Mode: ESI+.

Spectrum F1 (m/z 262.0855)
- S, 25-100%: 181.061 [C8H9N2O3+ loss of CH7NOS],198.088 [C8H12N3O3+ loss of CH4OS]
- M, 5-25%: 60.045 [C2H6NO+],84.045 [C4H6NO+],84.081 [C5H10N+],114.092 [C6H12NO+],130.050 [C5H8NO3+],130.061 [C4H8N3O2+],131.082 [C5H11N2O2+],144.065 [C6H10NO3+],149.024 [C8H5O3+],182.065,245.059 [C9H13N2O4S+ loss of NH3],260.113
Which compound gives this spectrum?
Ion formula probably C9H16N3O4S+. Retention time: 4.9 min.

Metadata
Source: Streptomyces nojiriensis
Mass spectrometer: Q Exactive HF
This injection: genotype: wild type; strain: JCM 3382; material: culture extract; genome: CP071139
Project: LC-MS/MS analaysis of Streptomyces nojiriensis JCM 3382 for secondary metabolite screening
Accession: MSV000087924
